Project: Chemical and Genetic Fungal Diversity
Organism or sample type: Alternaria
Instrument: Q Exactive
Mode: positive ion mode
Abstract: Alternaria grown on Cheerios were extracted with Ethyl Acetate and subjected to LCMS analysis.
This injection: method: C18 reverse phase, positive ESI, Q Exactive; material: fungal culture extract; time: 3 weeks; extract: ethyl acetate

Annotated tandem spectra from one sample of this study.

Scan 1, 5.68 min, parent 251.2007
strong (>30%): 93.070 [C7H9+ (C9H18O2 lost)] 107.086 [C8H11+ (C8H16O2 lost)] 191.179 [C14H23+ (C2H4O2 lost)] 251.201 [C16H27O2+ (precursor)] 149.096 [C10H13O+ (C6H14O lost)] 81.070 [C6H9+ (C10H18O2 lost)] 233.190 [C16H25O+ (H2O lost)] 135.080 [C9H11O+ (C7H16O lost)] 121.101 [C9H13+ (C7H14O2 lost)] 95.086 [C7H11+ (C9H16O2 lost)] 67.054 [C5H7+ (C11H20O2 lost)] 215.179 [C16H23+ (2 H2O lost)] 109.101 [C8H13+ (C8H14O2 lost)] 167.107 [C10H15O2+ (C6H12 lost)]
medium (5-30%): 131.086 [C10H11+ (C6H16O2 lost)] 153.091 [C9H13O2+ (C7H14 lost)] 135.117 [C10H15+ (C6H12O2 lost)] 123.117 [C9H15+ (C7H12O2 lost)] 79.054 [C6H7+ (C10H20O2 lost)] 163.112 [C11H15O+ (C5H12O lost)] 145.101 181.122 [C11H17O2+ (C5H10 lost)]
Interpretation: Composition C16H27O2+; not identified further. Confidence 1.00.

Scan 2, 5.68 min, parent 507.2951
strong (>30%): 107.086 [C8H11+] 163.112 [C11H15O+] 233.190 [C16H25O+] 177.088 489.285 [C28H41O7+ (H2O lost)] 121.101 [C9H13+] 133.101 [C10H13+] 471.274 [C28H39O6+ (2 H2O lost)] 95.086 [C7H11+] 145.101 [C11H13+] 175.148 [C13H19+] 119.086 [C9H11+] 105.070 [C8H9+]
medium (5-30%): 109.101 [C8H13+] 453.263 [C28H37O5+ (3 H2O lost)] 123.117 [C9H15+] 187.075 [C12H11O2+] 93.070 [C7H9+] 149.096 [C10H13O+] 159.117 [C12H15+] 161.096 [C11H13O+] 69.070 [C5H9+]
Interpretation: Composition C28H43O8+; not identified further. Confidence 0.98.

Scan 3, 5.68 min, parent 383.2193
strong (>30%): 383.219 [C22H32NaO4+ (precursor)] 229.156 [C14H22NaO+ (C8H10O3 lost)] 177.052 [C8H10NaO3+]
weak (<5%): 230.160
Interpretation: C22H32NaO4+; most likely C22H32O4 as [M+Na]+. No structure assigned. Confidence 0.98.

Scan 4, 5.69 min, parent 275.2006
strong (>30%): 275.200 [C18H27O2+ (precursor)] 161.132 [C12H17+ (C6H10O2 lost)]
medium (5-30%): 147.117 [C11H15+ (C7H12O2 lost)] 133.101 [C10H13+ (C8H14O2 lost)] 121.101 [C9H13+ (C9H14O2 lost)] 119.086 [C9H11+ (C9H16O2 lost)] 95.086 [C7H11+ (C11H16O2 lost)] 93.070 [C7H9+ (C11H18O2 lost)] 81.070 [C6H9+ (C12H18O2 lost)] 239.179 [C18H23+ (2 H2O lost)] 105.070 [C8H9+ (C10H18O2 lost)] 109.101 [C8H13+ (C10H14O2 lost)] 257.190 [C18H25O+ (H2O lost)] 107.086 [C8H11+ (C10H16O2 lost)] 229.159 [C16H21O+ (C2H6O lost)] 173.132 [C13H17+ (C5H10O2 lost)] 215.179 [C16H23+ (C2H4O2 lost)] 159.117 [C12H15+ (C6H12O2 lost)] 91.054 [C7H7+ (C11H20O2 lost)] 193.122 [C12H17O2+ (C6H10 lost)] 135.117 [C10H15+ (C8H12O2 lost)] 67.054 [C5H7+]
Interpretation: Composition C18H27O2+; not identified further. Class: Fatty Acyls. Confidence 1.00.

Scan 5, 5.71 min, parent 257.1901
strong (>30%): 239.179 [C18H23+ (H2O lost)] 159.117 [C12H15+ (C6H10O lost)] 173.132 [C13H17+ (C5H8O lost)] 183.117 [C14H15+ (C4H10O lost)] 257.190 [C18H25O+ (precursor)] 171.117 [C13H15+ (C5H10O lost)] 197.133 [C15H17+ (C3H8O lost)]
medium (5-30%): 129.070 [C10H9+ (C8H16O lost)] 67.054 [C5H7+ (C13H18O lost)] 131.086 [C10H11+ (C8H14O lost)] 81.070 [C6H9+ (C12H16O lost)] 169.101 [C13H13+ (C5H12O lost)] 117.070 [C9H9+ (C9H16O lost)] 157.101 [C12H13+ (C6H12O lost)] 211.148 [C16H19+ (C2H6O lost)] 240.183 141.070 [C11H9+ (C7H16O lost)] 155.086 [C12H11+ (C6H14O lost)] 133.101 [C10H13+ (C8H12O lost)] 143.086 [C11H11+ (C7H14O lost)] 160.120 185.132 [C14H17+ (C4H8O lost)]
Interpretation: Composition C18H25O+; not identified further. Confidence 1.00.

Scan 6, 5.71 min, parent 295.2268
strong (>30%): 277.216 [C18H29O2+ (H2O lost)] 81.070 [C6H9+] 83.086 [C6H11+] 67.054 [C5H7+] 95.086 [C7H11+]
medium (5-30%): 175.097 93.070 [C7H9+] 121.101 [C9H13+ (C9H18O3 lost)] 259.206 [C18H27O+ (2 H2O lost)] 111.080 [C7H11O+ (C11H20O2 lost)] 161.132 [C12H17+ (C6H14O3 lost)] 107.086 [C8H11+ (C10H20O3 lost)] 69.070 [C5H9+] 147.117 [C11H15+ (C7H16O3 lost)] 109.101 [C8H13+ (C10H18O3 lost)] 123.117 [C9H15+ (C9H16O3 lost)] 99.080 [C6H11O+ (C12H20O2 lost)] 149.133 [C11H17+ (C7H14O3 lost)] 133.101 [C10H13+ (C8H18O3 lost)] 135.117 [C10H15+ (C8H16O3 lost)] 79.054 [C6H7+] 55.055 [C4H7+]
Interpretation: Composition C18H31O3+; not identified further. Confidence 1.00.

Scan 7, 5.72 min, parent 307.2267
strong (>30%): 289.216 [C19H29O2+ (H2O lost)] 81.070 [C6H9+] 133.101 [C10H13+ (C9H18O3 lost)] 93.070 [C7H9+] 147.117 [C11H15+ (C8H16O3 lost)] 121.101 [C9H13+ (C10H18O3 lost)] 119.086 [C9H11+ (C10H20O3 lost)] 105.070 [C8H9+] 257.190 [C18H25O+ (CH6O2 lost)] 239.179 [C18H23+ (CH8O3 lost)] 67.054 [C5H7+] 95.086 [C7H11+] 91.054 [C7H7+] 101.060 [C5H9O2+] 107.086 [C8H11+] 275.201 [C18H27O2+ (CH4O lost)] 161.132 [C12H17+ (C7H14O3 lost)] 137.060 [C8H9O2+ (C11H22O lost)] 123.117 [C9H15+ (C10H16O3 lost)] 129.055 [C6H9O3+ (C13H22 lost)] 215.179 [C16H23+ (C3H8O3 lost)] 135.080 [C9H11O+ (C10H20O2 lost)]
Interpretation: Composition C19H31O3+; not identified further. Confidence 1.00.

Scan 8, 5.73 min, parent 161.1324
strong (>30%): 161.132 [C12H17+ (precursor)] 119.086 [C9H11+ (C3H6 lost)]
medium (5-30%): 105.070 [C8H9+ (C4H8 lost)] 133.101 [C10H13+ (C2H4 lost)] 91.054 [C7H7+ (C5H10 lost)] 93.070 [C7H9+ (C5H8 lost)] 81.070 [C6H9+ (C6H8 lost)]
weak (<5%): 67.054 [C5H7+ (C7H10 lost)] 95.086 [C7H11+ (C5H6 lost)] 79.054 [C6H7+ (C6H10 lost)] 107.086 [C8H11+ (C4H6 lost)] 69.070 [C5H9+ (C7H8 lost)] 133.065 120.089 117.070 [C9H9+ (C3H8 lost)] 55.055 106.073 118.073 134.105
Interpretation: Composition C12H17+; not identified further. Confidence 0.99.

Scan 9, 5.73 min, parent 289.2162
strong (>30%): 289.216 [C19H29O2+ (precursor)]
medium (5-30%): 215.179 [C16H23+ (C3H6O2 lost)] 257.190 [C18H25O+ (CH4O lost)] 239.179 [C18H23+ (CH6O2 lost)] 133.101 [C10H13+ (C9H16O2 lost)] 147.117 [C11H15+ (C8H14O2 lost)] 119.086 [C9H11+ (C10H18O2 lost)] 173.133 [C13H17+ (C6H12O2 lost)] 81.070 [C6H9+] 135.081 [C9H11O+ (C10H18O lost)] 161.132 [C12H17+ (C7H12O2 lost)] 95.086 [C7H11+ (C12H18O2 lost)] 91.054 [C7H7+ (C12H22O2 lost)] 159.117 [C12H15+ (C7H14O2 lost)] 121.101 [C9H13+ (C10H16O2 lost)] 105.070 [C8H9+ (C11H20O2 lost)] 109.101 [C8H13+ (C11H16O2 lost)] 93.070 [C7H9+ (C12H20O2 lost)] 107.086 [C8H11+ (C11H18O2 lost)] 229.159 [C16H21O+ (C3H8O lost)] 67.054 [C5H7+] 145.101 [C11H13+ (C8H16O2 lost)]
Interpretation: Composition C19H29O2+; not identified further. Confidence 1.00.

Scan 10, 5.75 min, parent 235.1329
strong (>30%): 235.133 [C14H19O3+ (precursor)]
medium (5-30%): 175.112 [C12H15O+ (C2H4O2 lost)] 159.117 [C12H15+ (C2H4O3 lost)] 189.128 [C13H17O+ (CH2O2 lost)] 157.101 [C12H13+ (C2H6O3 lost)] 185.096 [C13H13O+ (CH6O2 lost)] 203.107 [C13H15O2+ (CH4O lost)] 147.117 [C11H15+ (C3H4O3 lost)] 193.122 [C12H17O2+ (C2H2O lost)] 119.086 [C9H11+ (C5H8O3 lost)] 176.119 [C12H16O+•] 191.143 [C13H19O+ (CO2 lost)] 139.039 [C7H7O3+ (C7H12 lost)] 142.078 [C11H10+•]
weak (<5%): 131.086 [C10H11+ (C4H8O3 lost)] 161.096 [C11H13O+ (C3H6O2 lost)] 105.070 [C8H9+ (C6H10O3 lost)] 144.093 [C11H12+•] 147.081 [C10H11O+ (C4H8O2 lost)] 207.138 [C13H19O2+ (CO lost)] 123.080 [C8H11O+ (C6H8O2 lost)] 133.101 [C10H13+ (C4H6O3 lost)]
Interpretation: Composition C14H19O3+; not identified further. Class: Pyrans. Confidence 1.00.

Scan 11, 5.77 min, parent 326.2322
strong (>30%): 139.112 [C9H15O+ (C9H17NO3 lost)] 171.102 [C9H15O3+ (C9H17NO lost)]
medium (5-30%): 153.091 [C9H13O2+ (C9H19NO2 lost)] 105.070 [C8H9+] 135.081 [C9H11O+ (C9H21NO3 lost)] 93.070 [C7H9+]
weak (<5%): 140.115 209.117 [C12H17O3+ (C6H15NO lost)] 83.049 [C5H7O+] 137.060 [C8H9O2+ (C10H23NO2 lost)] 95.086 107.085 71.086 58.066 205.086 62.060 111.080 81.070 69.070 177.089 83.086 99.080
Interpretation: C18H32NO4+; most likely C18H28O4 as [M+NH4]+. No structure assigned. Confidence 0.97.

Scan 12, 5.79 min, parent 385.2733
strong (>30%): 385.274 [C25H37O3+ (precursor)] 81.070 [C6H9+] 367.263 [C25H35O2+ (H2O lost)] 95.086 [C7H11+] 107.086 [C8H11+] 123.117 [C9H15+] 121.101 [C9H13+] 109.101 [C8H13+] 135.117 [C10H15+] 93.070 [C7H9+] 149.133 [C11H17+] 119.086 [C9H11+]
medium (5-30%): 368.262 173.132 [C13H17+] 147.117 [C11H15+] 105.070 [C8H9+] 214.107 159.117 [C12H15+] 133.101 [C10H13+] 231.138 [C15H19O2+ (C10H18O lost)] 161.133 [C12H17+] 163.148 [C12H19+]
Interpretation: Composition C25H37O3+; not identified further. Confidence 1.00.

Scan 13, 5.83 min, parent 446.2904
strong (>30%): 161.133 [C12H17+] 168.102 [C9H14NO2+] 428.281 [C26H38NO4+ (H2O lost)] 261.185 [C17H25O2+ (C9H15NO3 lost)] 105.070 [C8H9+] 119.086 [C9H11+] 285.185 [C19H25O2+ (C7H15NO3 lost)]
medium (5-30%): 269.190 [C19H25O+ (C7H15NO4 lost)] 409.269 427.280 410.272 189.128 [C13H17O+] 429.295 212.092 [C10H14NO4+] 411.288 446.292 [C26H40NO5+ (precursor)] 286.189 249.160 91.054 [C7H7+] 95.086 [C7H11+] 214.107 [C10H16NO4+] 107.086 [C8H11+]
Interpretation: Composition C26H40NO5+; not identified further. Confidence 0.98.

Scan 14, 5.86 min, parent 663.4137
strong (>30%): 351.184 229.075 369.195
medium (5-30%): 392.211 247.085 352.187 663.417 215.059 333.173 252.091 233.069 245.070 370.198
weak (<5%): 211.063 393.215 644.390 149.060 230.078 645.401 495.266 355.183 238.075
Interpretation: No confident match or formula.

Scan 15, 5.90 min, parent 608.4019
strong (>30%): 194.118 [C11H16NO2+] 453.307 [C23H41N4O5+ (C8H13NO2 lost)] 481.302 [C24H41N4O6+ (C7H13NO lost)] 114.055 [C5H8NO2+] 608.402 [C31H54N5O7+ (precursor)] 157.097 [C7H13N2O2+]
medium (5-30%): 58.065 [C3H8N+] 100.112 [C6H14N+] 213.160 [C11H21N2O2+] 175.108 [C7H15N2O3+] 271.165 [C13H23N2O4+] 368.254 [C19H34N3O4+] 340.223 [C17H30N3O4+] 454.310 212.128 [C11H18NO3+] 482.305 86.060 [C4H8NO+] 195.121 182.118 [C10H16NO2+] 283.165 [C14H23N2O4+] 224.165 [C13H22NO2+] 255.170 [C13H23N2O3+]
Interpretation: C31H54N5O7+; most likely C31H53N5O7 as [M+H]+. No structure assigned. Class: Peptidomimetics. Confidence 1.00.
Ranked candidates for C31H53N5O7 [M+H]+: CCC(C)C1NC(=O)C2CCCN2C(=O)C(C(C)CC)OC(=O)CCNC(=O)C(C)N(C)C(=O)C(C(C)CC)N(C)C1=O, p=0.07 | CCC(C)C1N=C(O)C2CCCN2C(=O)C(CC(C)C)OC(=O)CCN=C(O)C(C)N(C)C(=O)C(C(C)CC)N(C)C1=O, p=0.06 | other, p=0.87

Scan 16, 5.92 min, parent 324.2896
strong (>30%): 306.279 [C20H36NO+ (H2O lost)] 324.290 [C20H38NO2+ (precursor)]
medium (5-30%): 307.283 74.060 [C3H8NO+] 288.269 [C20H34N+ (2 H2O lost)] 60.045 [C2H6NO+] 62.060 [C2H8NO+] 95.086 [C7H11+] 81.070 [C6H9+] 93.070 [C7H9+] 278.284 [C19H36N+ (CH2O2 lost)] 276.269 [C19H34N+ (CH4O2 lost)]
weak (<5%): 67.054 [C5H7+] 107.086 [C8H11+] 69.070 [C5H9+] 138.091 121.101 94.065 83.086 109.101 135.117
Interpretation: Composition C20H38NO2+; not identified further. Confidence 1.00.

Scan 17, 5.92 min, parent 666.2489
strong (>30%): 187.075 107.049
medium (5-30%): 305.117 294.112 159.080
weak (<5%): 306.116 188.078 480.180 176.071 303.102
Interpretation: No confident match or formula.

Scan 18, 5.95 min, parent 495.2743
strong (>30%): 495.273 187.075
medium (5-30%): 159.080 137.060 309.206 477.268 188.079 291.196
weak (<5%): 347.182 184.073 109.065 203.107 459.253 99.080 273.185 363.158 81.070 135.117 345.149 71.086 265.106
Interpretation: Unknown.

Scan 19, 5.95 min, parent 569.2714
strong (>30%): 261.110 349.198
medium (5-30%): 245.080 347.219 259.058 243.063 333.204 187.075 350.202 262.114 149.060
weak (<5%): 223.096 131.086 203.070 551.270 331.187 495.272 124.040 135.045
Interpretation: Unassigned.

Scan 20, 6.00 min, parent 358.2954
strong (>30%): 149.060 [C9H9O2+]
medium (5-30%): 60.045 [C2H6NO+] 358.295 [C20H40NO4+ (precursor)] 105.034 [C7H5O+] 102.055 [C4H8NO2+]
weak (<5%): 298.274 340.284 280.264 262.253
Interpretation: Tentative composition C20H40NO4+. Confidence 0.90.

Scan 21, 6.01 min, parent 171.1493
strong (>30%): 171.149 [C9H19N2O+ (precursor)] 89.071 [C3H9N2O+ (C6H10 lost)] 143.086
medium (5-30%): 72.044 [C3H6NO+ (C6H13N lost)] 130.050 128.062 153.091 83.086 [C6H11+ (C3H8N2O lost)] 135.081 69.034 [C4H5O+ (C5H14N2 lost)] 84.044 [C4H6NO+ (C5H13N lost)] 107.086 [C8H11+ (CH8N2O lost)] 93.070 [C7H9+ (C2H10N2O lost)] 148.977 144.089 111.080 [C7H11O+ (C2H8N2 lost)]
weak (<5%): 129.070 125.096 [C8H13O+ (CH6N2 lost)] 109.101 [C8H13+ (CH6N2O lost)] 57.070 [C4H9+ (C5H10N2O lost)] 55.055 [C4H7+ (C5H12N2O lost)] 125.060
Interpretation: C9H19N2O+; most likely C9H18N2O as [M+H]+. No structure assigned. Confidence 0.90.
Ranked candidates for C9H18N2O [M+H]+: 3-Cyclohexyl-1,1-dimethylurea, CN(C)C(=O)NC1CCCCC1, p=0.14 | other, p=0.86

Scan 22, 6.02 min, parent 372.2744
strong (>30%): 277.216 [C18H29O2+ (C2H9NO3 lost)] 331.134
medium (5-30%): 147.065 [C6H11O4+] 129.055 [C6H9O3+] 81.070 [C6H9+] 175.097 [C8H15O4+ (C12H23NO lost)] 83.086 [C6H11+] 67.054 [C5H7+] 95.086 [C7H11+] 161.132 [C12H17+] 259.206 [C18H27O+ (C2H11NO4 lost)] 111.044 [C6H7O2+] 329.118 313.178 121.101 [C9H13+] 71.086 [C5H11+] 101.060 [C5H9O2+] 99.080 [C6H11O+] 278.220 151.112 [C10H15O+] 111.081 [C7H11O+] 149.133 [C11H17+]
Interpretation: C20H38NO5+; most likely C20H34O5 as [M+NH4]+. No structure assigned. Confidence 0.94.

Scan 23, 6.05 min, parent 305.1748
strong (>30%): 113.060 [C6H9O2+ (C12H16O2 lost)] 175.075 [C11H11O2+ (C7H14O2 lost)]
medium (5-30%): 287.164 [C18H23O3+ (H2O lost)] 109.065 [C7H9O+ (C11H16O3 lost)] 114.063 145.101 [C11H13+ (C7H12O4 lost)] 305.176 [C18H25O4+ (precursor)] 137.060 [C8H9O2+ (C10H16O2 lost)] 57.034 [C3H5O+] 93.070 [C7H9+] 79.054 [C6H7+] 83.086 [C6H11+] 121.101 [C9H13+ (C9H12O4 lost)]
weak (<5%): 81.070 [C6H9+] 91.054 [C7H7+] 111.080 [C7H11O+ (C11H14O3 lost)] 163.112 [C11H15O+ (C7H10O3 lost)] 95.086 [C7H11+] 69.034 135.081 274.998 269.154
Interpretation: Tentative composition C18H25O4+. Confidence 0.52.

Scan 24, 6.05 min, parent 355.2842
strong (>30%): 263.237 [C18H31O+ (C3H8O3 lost)] 95.086 [C7H11+] 81.070 [C6H9+] 245.226 [C18H29+ (C3H10O4 lost)] 337.274 [C21H37O3+ (H2O lost)] 109.101 [C8H13+] 67.054 [C5H7+] 123.117 [C9H15+] 121.101 [C9H13+] 83.086 [C6H11+] 69.070 [C5H9+] 97.101 [C7H13+]
medium (5-30%): 161.133 [C12H17+ (C9H22O4 lost)] 133.101 [C10H13+] 135.117 [C10H15+] 163.148 [C12H19+ (C9H20O4 lost)] 149.133 [C11H17+] 93.070 [C7H9+] 107.086 [C8H11+] 147.117 [C11H15+] 137.133 [C10H17+] 175.148 [C13H19+ (C8H20O4 lost)]
Interpretation: Composition C21H39O4+; not identified further. Confidence 1.00.

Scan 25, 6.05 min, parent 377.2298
strong (>30%): 377.230 [C20H34NaO5+ (precursor)] 317.209 [C18H30NaO3+ (C2H4O2 lost)]
medium (5-30%): 359.219 [C20H32NaO4+ (H2O lost)]
weak (<5%): 318.212 149.060 [C9H9O2+] 299.198 [C18H28NaO2+ (C2H6O3 lost)] 150.063 335.219 [C18H32NaO4+ (C2H2O lost)] 337.104
Interpretation: C20H34NaO5+; most likely C20H34O5 as [M+Na]+. No structure assigned. Confidence 0.98.
Ranked candidates for C20H34O5 [M+Na]+: 1-O-acetyl hygrophorone E12, CCCCCCCCCCCCC(=O)C1(O)C(O)C=CC1OC(C)=O, p=0.13 | other, p=0.87
